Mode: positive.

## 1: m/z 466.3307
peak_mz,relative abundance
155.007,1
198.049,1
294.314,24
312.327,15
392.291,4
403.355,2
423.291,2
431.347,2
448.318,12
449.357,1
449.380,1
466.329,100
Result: Likely formula C23H48NO6P ([M+H]+, ion C23H49NO6P+). Likely class: Glycerophospholipids. RT = 173 s.
Peak formulas, by exact mass: 294.314: C20H40N+; 312.327: C20H42NO+; 392.291: C20H43NO4P+ (C3H6O2 lost); 448.318: C23H47NO5P+ (H2O lost); 466.329: C23H49NO6P+ (precursor)

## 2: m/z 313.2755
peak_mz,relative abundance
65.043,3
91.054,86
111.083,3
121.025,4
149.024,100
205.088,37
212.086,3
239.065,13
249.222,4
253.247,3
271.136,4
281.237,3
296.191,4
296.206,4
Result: No confident match or formula. RT = 191 s

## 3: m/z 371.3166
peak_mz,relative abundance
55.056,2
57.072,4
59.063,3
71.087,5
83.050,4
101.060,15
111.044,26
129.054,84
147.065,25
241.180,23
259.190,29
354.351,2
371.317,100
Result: Level 2: Di(2-ethylhexyl) adipate | C22H42O4 | [M+H]+ | C(CCCC(=O)OCC(CC)CCCC)C(=O)OCC(CC)CCCC. Compound class: Lipids and lipid-like molecules > Fatty Acyls. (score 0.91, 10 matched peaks). RT = 250 s.
Peak formulas, by exact mass: 71.087: C5H11+; 83.050: C5H7O+; 101.060: C5H9O2+; 111.044: C6H7O2+; 129.054: C6H9O3+; 147.065: C6H11O4+; 241.180: C14H25O3+; 259.190: C14H27O4+; 371.317: C22H43O4+ (precursor)

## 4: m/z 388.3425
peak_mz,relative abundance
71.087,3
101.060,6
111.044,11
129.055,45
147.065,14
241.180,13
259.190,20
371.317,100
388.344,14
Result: Ion formula C22H46NO4+; adduct and structure open. RT = 253 s.
Peak formulas, by exact mass: 101.060: C5H9O2+; 111.044: C6H7O2+; 129.055: C6H9O3+; 147.065: C6H11O4+; 259.190: C14H27O4+; 371.317: C22H43O4+ (NH3 lost); 388.344: C22H46NO4+ (precursor)

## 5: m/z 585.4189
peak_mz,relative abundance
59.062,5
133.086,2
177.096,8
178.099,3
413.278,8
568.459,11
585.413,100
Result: No confident match or formula. RT = 269 s

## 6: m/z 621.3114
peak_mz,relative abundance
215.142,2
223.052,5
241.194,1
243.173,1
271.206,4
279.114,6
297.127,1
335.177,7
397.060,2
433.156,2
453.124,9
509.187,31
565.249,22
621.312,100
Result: Likely formula C33H50O7P2 ([M+H]+, ion C33H51O7P2+). Likely class: Benzene and substituted derivatives. RT = 274 s.
Peak formulas, by exact mass: 215.142: C15H19O+; 223.052: C11H12O3P+; 271.206: C19H27O+; 279.114: C15H20O3P+; 335.177: C19H28O3P+; 397.060: C17H19O7P2+; 433.156: C19H31O7P2+; 453.124: C21H27O7P2+; 509.187: C25H35O7P2+; 565.249: C29H43O7P2+ (C4H8 lost); 621.312: C33H51O7P2+ (precursor)
Candidates for C33H50O7P2 [M+H]+, with the chance of each: CC(C)(C)c1ccc(OP2OCC3(CO2)COP(=O)(Oc2ccc(C(C)(C)C)cc2C(C)(C)C)OC3)c(C(C)(C)C)c1 0.30; CC(C)(C)c1ccc(OP2(=O)OCC3(CO2)COP(=O)(c2ccc(C(C)(C)C)cc2C(C)(C)C)OC3)c(C(C)(C)C)c1 (in silico) 0.04; not listed 0.66

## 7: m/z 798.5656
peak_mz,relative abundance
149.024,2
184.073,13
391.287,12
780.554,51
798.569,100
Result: Likely formula C44H80NO9P ([M+H]+, ion C44H81NO9P+). Likely class: Glycerophospholipids. RT = 301 s.
Peak formulas, by exact mass: 184.073: C5H15NO4P+; 780.554: C44H79NO8P+ (H2O lost); 798.569: C44H81NO9P+ (precursor)

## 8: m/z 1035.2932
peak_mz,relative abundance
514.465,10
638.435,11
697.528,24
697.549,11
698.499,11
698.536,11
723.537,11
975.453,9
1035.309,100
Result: Unknown. RT = 313 s

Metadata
Study design: Tibialis anterior muscle from wild type mice and mdx/mTR mice, a model of muscular dystrophy, was profiled by metabolomics and shotgun lipidomics. The two genotype groups (6 mice each) are compared.
Run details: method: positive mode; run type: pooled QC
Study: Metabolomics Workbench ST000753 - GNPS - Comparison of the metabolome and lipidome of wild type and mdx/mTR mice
